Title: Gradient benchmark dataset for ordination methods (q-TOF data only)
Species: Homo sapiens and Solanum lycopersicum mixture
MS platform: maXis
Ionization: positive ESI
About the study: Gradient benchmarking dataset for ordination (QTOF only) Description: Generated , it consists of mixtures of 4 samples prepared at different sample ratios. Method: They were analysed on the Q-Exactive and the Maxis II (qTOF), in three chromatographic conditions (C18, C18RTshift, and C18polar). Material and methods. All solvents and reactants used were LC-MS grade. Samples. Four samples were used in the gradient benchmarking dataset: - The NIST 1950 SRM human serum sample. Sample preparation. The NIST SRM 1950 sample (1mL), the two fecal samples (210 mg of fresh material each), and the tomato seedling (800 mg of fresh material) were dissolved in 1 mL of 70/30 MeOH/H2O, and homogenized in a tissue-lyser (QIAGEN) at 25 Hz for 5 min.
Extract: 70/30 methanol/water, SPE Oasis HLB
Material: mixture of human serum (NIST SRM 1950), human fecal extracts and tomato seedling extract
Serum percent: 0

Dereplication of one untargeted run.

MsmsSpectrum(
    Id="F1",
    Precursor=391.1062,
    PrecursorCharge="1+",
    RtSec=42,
    peaks=[(127.0404, 119), (137.0591, 49, "C8H9O2+"), (139.0379, 96), (149.0251, 98), (153.0179, 355, "C7H5O4+"), (155.0348, 41, "C7H7O4+"), (165.0566, 118), (177.0577, 102), (179.0344, 119, "C9H7O4+"), (179.0741, 57), (191.0721, 68), (201.0541, 59, "C12H9O3+"), (209.0422, 61), (223.0600, 999, "C11H11O5+"), (224.0656, 83), (247.0565, 171), (254.1666, 43), (257.0461, 44), (275.0538, 66, "C14H11O6+"), (287.0569, 60), (303.0566, 62), (355.9493, 45)]
)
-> Ion C19H19O9+, likely [M+H]+ of C19H18O9; structure open.

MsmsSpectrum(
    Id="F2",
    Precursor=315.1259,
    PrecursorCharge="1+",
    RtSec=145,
    peaks=[(103.0561, 64), (105.0686, 167), (107.0493, 134, "C7H7O+"), (117.0710, 50), (123.0447, 339, "C7H7O2+"), (133.0646, 999, "C9H9O+"), (134.0678, 127), (145.0652, 407, "C10H9O+"), (146.0673, 85), (149.0596, 197, "C9H9O2+"), (161.0571, 55), (165.0577, 57), (175.0761, 81, "C11H11O2+"), (177.0604, 74), (190.0661, 72), (215.0880, 60), (233.0952, 67, "C17H13O+"), (236.0859, 67), (251.1046, 61), (261.0852, 86), (264.0740, 59), (279.1026, 83, "C18H15O3+")]
)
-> Ion C18H19O5+, likely [M+H]+ of C18H18O5; structure open.
Candidates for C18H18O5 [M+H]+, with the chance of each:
- 5-Hydroxyenterolactone, O=C1OCC(Cc2cccc(O)c2)C1Cc1cc(O)cc(O)c1, p=21%
- 4'-Hydroxyenterolactone, O=C1OCC(Cc2ccc(O)c(O)c2)C1Cc1cccc(O)c1, p=10%
- 4-Hydroxyenterolactone, O=C1OCC(Cc2cccc(O)c2)C1Cc1ccc(O)c(O)c1, p=8%
- 2-Hydroxyenterolactone, O=C1OCC(Cc2cccc(O)c2)C1Cc1cccc(O)c1O, p=4%
- 6-Hydroxyenterolactone, O=C1OCC(Cc2cccc(O)c2)C1Cc1cc(O)ccc1O, p=4%
- something else, p=53%

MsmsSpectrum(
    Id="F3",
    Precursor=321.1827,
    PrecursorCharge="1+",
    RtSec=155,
    peaks=[(105.0712, 23), (108.0812, 672, "C7H10N+"), (109.0839, 64), (122.0957, 70, "C8H12N+"), (123.0987, 21), (126.0918, 246, "C7H12NO+"), (132.0828, 70), (134.0929, 71), (136.0751, 885, "C8H10NO+"), (137.0806, 82), (150.0918, 999, "C9H12NO+"), (151.0943, 90), (168.1027, 558, "C9H14NO2+"), (178.0858, 365, "C10H12NO2+"), (179.0889, 43), (196.0957, 293), (197.1028, 46), (233.1662, 171), (261.1606, 67, "C15H21N2O2+"), (275.1734, 65), (285.1614, 29), (303.1691, 25)]
)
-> Ion C17H25N2O4+, likely [M+H]+ of C17H24N2O4; structure open.

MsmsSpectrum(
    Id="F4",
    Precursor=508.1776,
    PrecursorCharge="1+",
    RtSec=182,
    peaks=[(185.0705, 48, "C11H9N2O+"), (213.0659, 50, "C12H9N2O2+"), (223.1451, 59, "C12H19N2O2+"), (227.0925, 74, "C11H15O5+"), (229.0632, 57), (237.0681, 57), (255.0770, 76, "C14H11N2O3+"), (263.0848, 121, "C21H11+"), (265.0592, 57), (279.0777, 132, "C16H11N2O3+"), (281.0960, 159, "C21H13O+"), (282.0949, 49), (291.0738, 286, "C14H13NO6+•"), (299.1060, 112, "C21H15O2+"), (300.1068, 68, "C13H18NO7+"), (309.0868, 999, "C17H13N2O4+"), (310.0920, 206), (327.0989, 336, "C17H15N2O5+"), (328.1017, 106), (406.2085, 47), (444.1590, 66), (490.1595, 171, "C26H24N3O7+")]
)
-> Ion C26H26N3O8+, likely [M+H]+ of C26H25N3O8; structure open.

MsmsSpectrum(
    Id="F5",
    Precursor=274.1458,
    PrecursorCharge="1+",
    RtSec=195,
    peaks=[(105.0699, 35), (106.0753, 39), (107.0473, 33), (115.0545, 285, "C9H7+"), (116.0606, 31), (119.0537, 29), (123.0447, 71, "C7H7O2+"), (131.0442, 33), (133.0619, 94), (134.0679, 52), (143.0489, 203, "C10H7O+"), (147.0446, 251, "C9H7O2+"), (151.1017, 34), (152.1097, 48), (161.0349, 35), (161.0590, 165, "C10H9O2+"), (171.0471, 119), (189.0547, 999, "C11H9O3+"), (190.0582, 148), (194.0184, 29), (272.1406, 34), (274.1440, 102)]
)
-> Ion formula C16H20NO3+; adduct and structure open.

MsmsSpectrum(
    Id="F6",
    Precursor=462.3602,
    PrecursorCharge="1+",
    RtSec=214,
    peaks=[(109.0289, 99, "C6H5O2+"), (130.0648, 80, "C9H8N+"), (131.0873, 84), (140.1084, 204), (147.1209, 89), (157.1089, 73), (161.1316, 403, "C12H17+"), (165.0912, 429, "C10H13O2+"), (166.0926, 111), (251.1818, 71), (255.2131, 285), (256.2170, 75), (269.1831, 89), (273.2209, 999, "C19H29O+"), (274.2234, 157), (280.2088, 72), (299.2344, 75), (373.2694, 106), (412.3186, 186), (413.3100, 149), (414.3072, 132), (430.3336, 118, "C27H44NO3+")]
)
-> Ion formula C28H48NO4+; adduct and structure open.

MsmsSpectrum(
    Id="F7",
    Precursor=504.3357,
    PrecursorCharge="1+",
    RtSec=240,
    peaks=[(114.0550, 66, "C5H8NO2+"), (145.1026, 61), (147.1181, 50), (161.1321, 215, "C12H17+"), (170.0813, 66, "C8H12NO3+"), (179.0682, 101), (192.1056, 78), (193.0861, 65, "C11H13O3+"), (196.0949, 69), (210.1149, 65), (255.2126, 253), (273.2221, 999, "C19H29O+"), (274.2270, 155), (345.2776, 46, "C23H37O2+"), (357.2775, 48, "C24H37O2+"), (415.2839, 123, "C26H39O4+"), (426.3007, 111, "C27H40NO3+"), (428.3122, 47), (444.3100, 584, "C27H42NO4+"), (445.3154, 159), (486.3140, 89), (504.3351, 155, "precursor")]
)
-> Ion C29H46NO6+, likely [M+H]+ of C29H45NO6; structure open. Likely class: Steroids and steroid derivatives.
Candidates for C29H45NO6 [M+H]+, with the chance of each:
- CC(=O)OC1CC(C(=O)O)CNC12OC1CC3C4CCC5CC(O)CCC5(C)C4CCC3(C)C1C2C (in silico), p=11%
- something else, p=89%

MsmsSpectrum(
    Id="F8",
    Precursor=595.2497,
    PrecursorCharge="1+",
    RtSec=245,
    peaks=[(121.0652, 98, "C8H9O+"), (148.1224, 92), (168.1003, 108), (171.0443, 126, "C11H7O2+"), (180.1017, 182, "C10H14NO2+"), (207.0751, 92), (235.0723, 118, "C11H11N2O4+"), (272.1199, 88), (277.0844, 588), (278.0916, 239), (293.0808, 148, "C18H13O4+"), (295.0970, 999, "C18H15O4+"), (296.0948, 271, "C20H12N2O+•"), (321.0765, 759, "C19H13O5+"), (322.0760, 164), (343.1683, 95, "C24H23O2+"), (345.1799, 143, "C19H25N2O4+"), (432.1769, 241, "C33H22N+"), (433.1862, 141), (470.2623, 364), (471.2822, 89), (593.3281, 113)]
)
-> Ion formula C35H35N2O7+; adduct and structure open.
Candidates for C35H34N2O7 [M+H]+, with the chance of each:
- COc1cc(C2Oc3ccc(C=CC(=O)NCCc4ccc(O)cc4)cc3C2C(=O)NCCc2ccc(O)cc2)ccc1O, p=21%
- COc1cc(C=CC(=O)NCCc2ccc(O)cc2)cc2c1OC(c1cccc(O)c1)C2C(=O)NCCc1ccc(O)cc1 (in silico), p=3%
- COc1cc(C=CC(=O)NCCc2ccc(O)cc2)cc2c1OC(c1ccc(O)cc1)C2C(=O)NCCc1ccc(O)cc1 (in silico), p=3%
- something else, p=73%
